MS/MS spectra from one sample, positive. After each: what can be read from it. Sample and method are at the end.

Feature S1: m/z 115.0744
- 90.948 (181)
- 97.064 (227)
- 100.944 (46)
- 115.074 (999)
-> Ion C6H11O2+, likely [M+H]+ of C6H10O2; structure open. Estimated probability 0.96. RT 63 s.
Chance of each structure for C6H10O2 [M+H]+: Caprolactone, O=C1CCCCCO1: 31% | 5-Hexanolide, CC1CCCC(=O)O1: 4% | Hexane-2,5-dione, CC(=O)CCC(C)=O: 4% | Gamma-Caprolactone, CCC1CCC(=O)O1: 3% | other: 58%

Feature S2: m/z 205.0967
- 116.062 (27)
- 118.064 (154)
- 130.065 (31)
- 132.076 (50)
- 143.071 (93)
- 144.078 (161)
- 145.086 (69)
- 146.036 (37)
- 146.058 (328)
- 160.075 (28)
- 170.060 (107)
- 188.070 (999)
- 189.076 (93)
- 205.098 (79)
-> [M+H]+, C11H12N2O2, NC(Cc1c[nH]c2ccccc12)C(=O)O, Tryptophan [level 2] Alternative with the same formula: O=C(O)CNCc1c[nH]c2ccccc12. RT 76 s.

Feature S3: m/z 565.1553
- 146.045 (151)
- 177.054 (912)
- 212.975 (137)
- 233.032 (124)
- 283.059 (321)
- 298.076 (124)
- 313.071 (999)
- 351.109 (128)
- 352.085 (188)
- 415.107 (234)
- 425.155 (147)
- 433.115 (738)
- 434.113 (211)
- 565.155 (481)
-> Ion C26H29O14+, likely [M+H]+ of C26H28O14; structure open. Estimated probability 0.99. RT 86 s.
Chance of each structure for C26H28O14 [M+H]+: O=c1cc(-c2ccc(O)cc2)oc2c(C3OC(CO)C(O)C(O)C3OC3OC(CO)C(O)C3O)c(O)cc(O)c12: 5% | O=c1cc(-c2ccc(O)cc2)oc2c(C3OC(CO)C(O)C(O)C3OC3OCC(O)C(O)C3O)c(O)cc(O)c12: 4% | 8-C-Glucopyranosylgenistein 6''-O-apioside, O=c1c(-c2ccc(O)cc2)coc2c(C3OC(COC4OCC(O)(CO)C4O)C(O)C(O)C3O)c(O)cc(O)c12: 3% | other: 88%

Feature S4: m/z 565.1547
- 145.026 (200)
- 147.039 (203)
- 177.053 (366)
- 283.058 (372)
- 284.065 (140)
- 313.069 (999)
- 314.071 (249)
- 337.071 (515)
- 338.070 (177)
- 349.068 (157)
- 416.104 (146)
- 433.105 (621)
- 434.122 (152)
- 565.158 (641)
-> Composition C26H29O14+; not identified further. Estimated probability 1.00. RT 104 s.

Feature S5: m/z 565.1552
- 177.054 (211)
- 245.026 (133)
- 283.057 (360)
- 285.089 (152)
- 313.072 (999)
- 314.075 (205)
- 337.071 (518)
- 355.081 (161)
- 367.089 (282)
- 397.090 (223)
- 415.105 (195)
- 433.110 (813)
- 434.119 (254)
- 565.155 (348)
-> Ion C26H29O14+, likely [M+H]+ of C26H28O14; structure open. Estimated probability 0.99. RT 106 s.

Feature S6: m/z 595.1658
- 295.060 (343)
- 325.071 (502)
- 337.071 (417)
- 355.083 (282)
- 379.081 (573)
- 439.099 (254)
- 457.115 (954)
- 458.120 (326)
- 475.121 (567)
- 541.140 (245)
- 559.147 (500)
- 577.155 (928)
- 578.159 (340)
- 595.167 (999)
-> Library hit: Vicenin 2; C27H30O15; [M+H]+; O=c1cc(-c2ccc(O)cc2)oc2c(C3OC(CO)C(O)C(O)C3O)c(O)c(C3OC(CO)C(O)C(O)C3O)c(O)c12. RT 108 s.

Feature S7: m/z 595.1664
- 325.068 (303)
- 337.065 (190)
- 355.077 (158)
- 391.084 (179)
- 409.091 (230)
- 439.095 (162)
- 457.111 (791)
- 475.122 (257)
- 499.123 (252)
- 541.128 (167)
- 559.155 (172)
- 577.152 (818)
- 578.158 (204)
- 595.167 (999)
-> [M+H]+ of C27H30O15. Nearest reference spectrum Vicenin 2, C1(c2c(O)c(C3OC(CO)C(O)C(O)C3O)c3oc(-c4ccc(O)cc4)cc(=O)c3c2O)OC(CO)C(O)C(O)C1O; the fit is partial, so an isomer is as likely. Alternative with the same formula: 5,7-dihydroxy-3-(4-hydroxyphenyl)-6,8-bis[3,4,5-trihydroxy-6-(hydroxymethyl)oxan-2-yl]chromen-4-one (O=c1c(-c2ccc(O)cc2)coc2c(C3OC(CO)C(O)C(O)C3O)c(O)c(C3OC(CO)C(O)C(O)C3O)c(O)c12). RT 109 s.

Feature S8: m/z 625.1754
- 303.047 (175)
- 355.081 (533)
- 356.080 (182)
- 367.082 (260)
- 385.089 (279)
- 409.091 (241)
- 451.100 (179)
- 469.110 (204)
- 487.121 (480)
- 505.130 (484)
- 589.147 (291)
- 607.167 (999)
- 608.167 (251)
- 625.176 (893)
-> Composition C28H33O16+; not identified further. Estimated probability 0.99. RT 114 s.

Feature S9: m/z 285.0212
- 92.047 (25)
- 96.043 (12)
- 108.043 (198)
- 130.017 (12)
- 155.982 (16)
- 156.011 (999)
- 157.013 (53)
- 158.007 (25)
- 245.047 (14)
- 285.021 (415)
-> Sulfachloropyridazine, Nc1ccc(S(=O)(=O)Nc2ccc(Cl)nn2)cc1; C10H9ClN4O2S, [M+H]+. No standard was run. Estimated probability 0.91. RT 135 s.
Chance of each structure for C10H9ClN4O2S [M+H]+: Sulfachloropyridazine, Nc1ccc(S(=O)(=O)Nc2ccc(Cl)nn2)cc1: 91% | Sulfaclozine, Nc1ccc(S(=O)(=O)Nc2cncc(Cl)n2)cc1: 4% | other: 5%

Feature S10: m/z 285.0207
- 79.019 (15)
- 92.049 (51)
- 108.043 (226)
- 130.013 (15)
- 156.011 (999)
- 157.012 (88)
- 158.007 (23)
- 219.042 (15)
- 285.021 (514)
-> Sulfachloropyridazine, Nc1ccc(S(=O)(=O)Nc2ccc(Cl)nn2)cc1; C10H9ClN4O2S, [M+H]+. No standard was run. Estimated probability 0.91. RT 136 s.
Chance of each structure for C10H9ClN4O2S [M+H]+: Sulfachloropyridazine, Nc1ccc(S(=O)(=O)Nc2ccc(Cl)nn2)cc1: 91% | Sulfaclozine, Nc1ccc(S(=O)(=O)Nc2cncc(Cl)n2)cc1: 4% | other: 5%

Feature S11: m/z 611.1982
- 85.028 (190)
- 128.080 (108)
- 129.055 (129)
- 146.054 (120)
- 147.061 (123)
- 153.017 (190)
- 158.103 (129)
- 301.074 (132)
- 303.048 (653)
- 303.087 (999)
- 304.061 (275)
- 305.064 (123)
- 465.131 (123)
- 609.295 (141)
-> Composition C28H35O15+; not identified further. Class: Flavonoids. Estimated probability 1.00. RT 139 s.
Chance of each structure for C28H34O15 [M+H]+: Hesperidin, COc1ccc(C2CC(=O)c3c(O)cc(OC4OC(COC5OC(C)C(O)C(O)C5O)C(O)C(O)C4O)cc3O2)cc1O: 22% | Neohesperidin, COc1ccc(C2CC(=O)c3c(O)cc(OC4OC(CO)C(O)C(O)C4OC4OC(C)C(O)C(O)C4O)cc3O2)cc1O: 4% | COc1cc(O)cc(C2CC(=O)c3c(O)cc(OC4OC(CO)C(O)C(O)C4OC4OC(C)C(O)C(O)C4O)cc3O2)c1: 3% | other: 71%

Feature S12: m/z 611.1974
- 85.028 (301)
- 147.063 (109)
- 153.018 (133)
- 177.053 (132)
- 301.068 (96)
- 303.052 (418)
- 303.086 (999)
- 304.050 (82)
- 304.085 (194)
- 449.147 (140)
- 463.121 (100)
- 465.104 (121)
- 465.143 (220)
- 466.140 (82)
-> Hesperidin, COc1ccc(C2CC(=O)c3c(O)cc(OC4OC(COC5OC(C)C(O)C(O)C5O)C(O)C(O)C4O)cc3O2)cc1O or a close isomer (C28H34O15, [M+H]+). Estimated probability 0.91. RT 140 s.
Chance of each structure for C28H34O15 [M+H]+: Hesperidin, COc1ccc(C2CC(=O)c3c(O)cc(OC4OC(COC5OC(C)C(O)C(O)C5O)C(O)C(O)C4O)cc3O2)cc1O: 28% | Neohesperidin, COc1ccc(C2CC(=O)c3c(O)cc(OC4OC(CO)C(O)C(O)C4OC4OC(C)C(O)C(O)C4O)cc3O2)cc1O: 5% | Clematin, COc1cc(C2CC(=O)c3c(O)cc(OC4OC(COC5OC(C)C(O)C(O)C5O)C(O)C(O)C4O)cc3O2)ccc1O: 5% | other: 62%

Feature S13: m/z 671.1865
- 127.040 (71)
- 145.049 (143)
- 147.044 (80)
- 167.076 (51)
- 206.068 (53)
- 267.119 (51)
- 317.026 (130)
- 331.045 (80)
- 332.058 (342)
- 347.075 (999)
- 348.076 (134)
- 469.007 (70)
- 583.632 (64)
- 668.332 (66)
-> Ion C29H35O18+, likely [M+H]+ of C29H34O18; structure open. Estimated probability 0.80. RT 140 s.
Chance of each structure for C29H34O18 [M+H]+: COc1cc(-c2oc3cc(O)c(OC)c(O)c3c(=O)c2OC2OC(COC3OC(CO)C(O)C(O)C3O)C(O)C(O)C2O)ccc1O: 8% | COc1cc(-c2oc3cc(O)c(OC)c(O)c3c(=O)c2OC2OC(CO)C(O)C(O)C2OC2OC(CO)C(O)C(O)C2O)ccc1O: 4% | other: 88%

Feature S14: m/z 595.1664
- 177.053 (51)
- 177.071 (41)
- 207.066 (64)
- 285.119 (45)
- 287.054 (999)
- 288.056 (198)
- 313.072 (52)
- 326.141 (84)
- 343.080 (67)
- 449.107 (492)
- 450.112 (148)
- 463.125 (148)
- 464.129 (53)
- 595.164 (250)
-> Composition C27H31O15+; not identified further. Estimated probability 1.00. RT 141 s.

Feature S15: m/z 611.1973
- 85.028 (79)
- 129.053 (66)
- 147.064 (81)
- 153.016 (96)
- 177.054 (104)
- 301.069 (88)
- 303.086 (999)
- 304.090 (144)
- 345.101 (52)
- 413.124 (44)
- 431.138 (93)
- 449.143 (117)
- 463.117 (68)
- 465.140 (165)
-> C28H34O15, [M+H]+: Hesperidin or an isomer (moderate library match). COc1ccc(C2CC(=O)c3c(O)cc(OC4OC(COC5OC(C)C(O)C(O)C5O)C(O)C(O)C4O)cc3O2)cc1O The isomer Neohesperidin (COc1ccc(C2CC(=O)c3c(O)cc(OC4OC(CO)C(O)C(O)C4OC4OC(C)C(O)C(O)C4O)cc3O2)cc1O) fits about as well. RT 144 s.

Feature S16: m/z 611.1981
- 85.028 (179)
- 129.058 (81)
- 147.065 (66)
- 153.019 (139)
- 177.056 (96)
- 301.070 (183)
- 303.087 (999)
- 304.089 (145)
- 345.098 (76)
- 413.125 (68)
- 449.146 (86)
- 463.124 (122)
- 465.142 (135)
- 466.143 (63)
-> C28H34O15, [M+H]+: Hesperidin or an isomer (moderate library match). COc1ccc(C2CC(=O)c3c(O)cc(OC4OC(COC5OC(C)C(O)C(O)C5O)C(O)C(O)C4O)cc3O2)cc1O The isomer 7-[(2-O-alpha-L-Rhamnopyranosyl-beta-D-glucopyranosyl)oxy]-4',5-dihydroxy-3'-methoxyflavanone (COc1cc(C2CC(=O)c3c(O)cc(OC4OC(CO)C(O)C(O)C4OC4OC(C)C(O)C(O)C4O)cc3O2)ccc1O) fits about as well. RT 145 s.

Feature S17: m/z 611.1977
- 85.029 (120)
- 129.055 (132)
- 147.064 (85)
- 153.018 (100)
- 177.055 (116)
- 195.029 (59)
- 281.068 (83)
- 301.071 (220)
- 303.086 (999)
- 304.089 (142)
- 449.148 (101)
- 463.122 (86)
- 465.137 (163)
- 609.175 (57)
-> C28H34O15, [M+H]+: Hesperidin or an isomer (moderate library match). COc1ccc(C2CC(=O)c3c(O)cc(OC4OC(COC5OC(C)C(O)C(O)C5O)C(O)C(O)C4O)cc3O2)cc1O The isomer Neohesperidin (COc1ccc(C2CC(=O)c3c(O)cc(OC4OC(CO)C(O)C(O)C4OC4OC(C)C(O)C(O)C4O)cc3O2)cc1O) fits about as well. RT 146 s.

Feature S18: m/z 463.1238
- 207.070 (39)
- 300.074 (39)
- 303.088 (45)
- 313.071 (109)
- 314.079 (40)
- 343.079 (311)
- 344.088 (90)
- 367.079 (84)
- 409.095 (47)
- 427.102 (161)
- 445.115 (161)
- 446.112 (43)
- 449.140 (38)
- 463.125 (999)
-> Composition C22H23O11+; not identified further. Estimated probability 1.00. RT 149 s.

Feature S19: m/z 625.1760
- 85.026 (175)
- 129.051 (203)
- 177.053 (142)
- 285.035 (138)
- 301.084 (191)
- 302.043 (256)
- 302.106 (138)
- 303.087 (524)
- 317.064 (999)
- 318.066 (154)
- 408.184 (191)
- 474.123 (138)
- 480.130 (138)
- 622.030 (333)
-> Composition C28H33O16+; not identified further. Estimated probability 0.95. RT 152 s.

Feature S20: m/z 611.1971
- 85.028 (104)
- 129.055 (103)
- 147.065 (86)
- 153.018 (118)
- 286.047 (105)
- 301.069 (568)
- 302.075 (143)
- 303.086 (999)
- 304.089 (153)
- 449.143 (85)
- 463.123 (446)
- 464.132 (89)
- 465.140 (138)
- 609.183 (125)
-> C28H34O15, [M+H]+: Hesperidin or an isomer (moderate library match). COc1ccc(C2CC(=O)c3c(O)cc(OC4OC(COC5OC(C)C(O)C(O)C5O)C(O)C(O)C4O)cc3O2)cc1O Alternative with the same formula: Neohesperidin (COc1ccc(C2CC(=O)c3c(O)cc(OC4OC(CO)C(O)C(O)C4OC4OC(C)C(O)C(O)C4O)cc3O2)cc1O). RT 153 s.

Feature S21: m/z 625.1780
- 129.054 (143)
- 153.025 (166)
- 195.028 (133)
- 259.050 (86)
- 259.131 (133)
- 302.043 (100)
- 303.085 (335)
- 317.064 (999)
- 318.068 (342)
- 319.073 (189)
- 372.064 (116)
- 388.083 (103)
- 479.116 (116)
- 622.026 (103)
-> Composition C28H33O16+; not identified further. Estimated probability 0.99. RT 155 s.

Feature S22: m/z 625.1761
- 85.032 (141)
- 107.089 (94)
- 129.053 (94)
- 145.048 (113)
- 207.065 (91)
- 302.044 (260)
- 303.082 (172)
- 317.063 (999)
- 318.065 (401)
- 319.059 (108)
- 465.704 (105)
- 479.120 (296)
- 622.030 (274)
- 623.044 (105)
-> Composition C28H33O16+; not identified further. Class: Flavonoids. Estimated probability 0.99. RT 158 s.

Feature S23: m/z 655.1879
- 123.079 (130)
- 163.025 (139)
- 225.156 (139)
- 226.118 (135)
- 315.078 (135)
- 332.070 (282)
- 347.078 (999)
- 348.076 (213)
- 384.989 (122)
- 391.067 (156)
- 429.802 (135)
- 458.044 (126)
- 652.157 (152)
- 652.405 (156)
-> Composition C29H35O17+; not identified further. Estimated probability 1.00. RT 159 s.

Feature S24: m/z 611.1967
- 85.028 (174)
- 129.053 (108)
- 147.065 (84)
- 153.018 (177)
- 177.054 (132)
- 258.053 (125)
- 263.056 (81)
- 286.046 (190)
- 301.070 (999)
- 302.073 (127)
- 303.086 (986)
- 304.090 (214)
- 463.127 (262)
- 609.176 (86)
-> [M+H]+ of C28H34O15. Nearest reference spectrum Hesperidin, COc1ccc(C2CC(=O)c3c(O)cc(OC4OC(COC5OC(C)C(O)C(O)C5O)C(O)C(O)C4O)cc3O2)cc1O; the fit is partial, so an isomer is as likely. The spectrum does not separate it from Neohesperidin (COc1ccc(C2CC(=O)c3c(O)cc(OC4OC(CO)C(O)C(O)C4OC4OC(C)C(O)C(O)C4O)cc3O2)cc1O). RT 160 s.

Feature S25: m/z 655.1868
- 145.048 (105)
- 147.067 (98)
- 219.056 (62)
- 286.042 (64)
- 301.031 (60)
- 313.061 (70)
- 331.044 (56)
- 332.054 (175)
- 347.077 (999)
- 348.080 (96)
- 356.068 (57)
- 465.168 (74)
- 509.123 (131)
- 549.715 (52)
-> Composition C29H35O17+; not identified further. Estimated probability 0.99. RT 162 s.

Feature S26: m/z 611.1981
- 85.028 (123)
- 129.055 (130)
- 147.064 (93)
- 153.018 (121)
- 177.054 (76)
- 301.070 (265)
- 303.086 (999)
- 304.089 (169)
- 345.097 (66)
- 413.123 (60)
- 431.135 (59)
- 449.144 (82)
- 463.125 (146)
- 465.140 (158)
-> Formula C28H34O15, ion [M+H]+. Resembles Hesperidin (COc1ccc(C2CC(=O)c3c(O)cc(OC4OC(COC5OC(C)C(O)C(O)C5O)C(O)C(O)C4O)cc3O2)cc1O) but not peak for peak; possibly an isomer. The isomer Neohesperidin (COc1ccc(C2CC(=O)c3c(O)cc(OC4OC(CO)C(O)C(O)C4OC4OC(C)C(O)C(O)C4O)cc3O2)cc1O) fits about as well. RT 166 s.

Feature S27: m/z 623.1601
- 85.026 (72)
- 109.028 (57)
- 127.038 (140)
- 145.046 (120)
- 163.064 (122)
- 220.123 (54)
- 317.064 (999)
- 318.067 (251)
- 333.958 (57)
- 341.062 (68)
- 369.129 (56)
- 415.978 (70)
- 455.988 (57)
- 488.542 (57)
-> Composition C28H31O16+; not identified further. Estimated probability 0.98. RT 173 s.

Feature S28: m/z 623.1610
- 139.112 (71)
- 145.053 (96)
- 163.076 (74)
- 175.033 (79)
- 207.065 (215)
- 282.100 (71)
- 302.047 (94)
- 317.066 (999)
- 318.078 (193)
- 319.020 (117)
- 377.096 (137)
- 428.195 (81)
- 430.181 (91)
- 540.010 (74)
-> Composition C28H31O16+; not identified further. Estimated probability 0.90. RT 174 s.

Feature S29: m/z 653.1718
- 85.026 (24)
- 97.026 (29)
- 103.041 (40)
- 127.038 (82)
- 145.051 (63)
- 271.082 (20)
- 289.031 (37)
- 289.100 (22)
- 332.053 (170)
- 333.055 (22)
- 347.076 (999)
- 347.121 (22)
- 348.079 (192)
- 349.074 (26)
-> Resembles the [M+H]+ spectrum of Spinacetin 3-gentiobioside (COc1cc(-c2oc3cc(O)c(OC)c(O)c3c(=O)c2OC2OC(COC3OC(CO)C(O)C(O)C3O)C(O)C(O)C2O)ccc1O, m/z 671.1818); the precursor differs by -H2O. Ion formula C29H33O17+. Treat the relationship as a lead only. RT 175 s.

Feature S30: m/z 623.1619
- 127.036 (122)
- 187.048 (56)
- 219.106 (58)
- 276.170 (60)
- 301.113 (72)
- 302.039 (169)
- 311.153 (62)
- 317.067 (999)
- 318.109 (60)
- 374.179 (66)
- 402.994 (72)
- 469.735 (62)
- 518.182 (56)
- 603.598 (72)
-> Composition C28H31O16+; not identified further. Estimated probability 0.91. RT 176 s.

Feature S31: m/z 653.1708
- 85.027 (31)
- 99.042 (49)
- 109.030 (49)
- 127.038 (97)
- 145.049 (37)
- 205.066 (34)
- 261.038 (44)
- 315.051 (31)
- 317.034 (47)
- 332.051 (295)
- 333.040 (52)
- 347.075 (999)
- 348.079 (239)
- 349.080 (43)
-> Composition C29H33O17+; not identified further. Estimated probability 1.00. RT 176 s.

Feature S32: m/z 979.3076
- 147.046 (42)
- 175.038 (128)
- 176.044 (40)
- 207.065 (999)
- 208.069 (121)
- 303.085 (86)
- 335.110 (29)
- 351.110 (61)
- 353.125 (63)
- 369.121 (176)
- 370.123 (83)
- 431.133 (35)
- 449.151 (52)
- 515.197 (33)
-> Ion C45H55O24+, likely [M+H]+ of C45H54O24; structure open. Estimated probability 0.96. RT 181 s.

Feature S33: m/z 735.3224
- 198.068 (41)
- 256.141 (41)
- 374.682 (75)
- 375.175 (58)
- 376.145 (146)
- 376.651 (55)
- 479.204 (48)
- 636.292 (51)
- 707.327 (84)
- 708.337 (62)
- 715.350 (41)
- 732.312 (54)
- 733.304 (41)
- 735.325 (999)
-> Ion C37H44N8NaO7+, likely [M+Na]+ of C37H44N8O7; structure open. This ion alone may not settle the call. Estimated probability 0.93. RT 232 s.

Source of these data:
Study organism: Citrus sinensis
Acquired on: maXis 4G
Material: leaf
Extract: ethanol
Title: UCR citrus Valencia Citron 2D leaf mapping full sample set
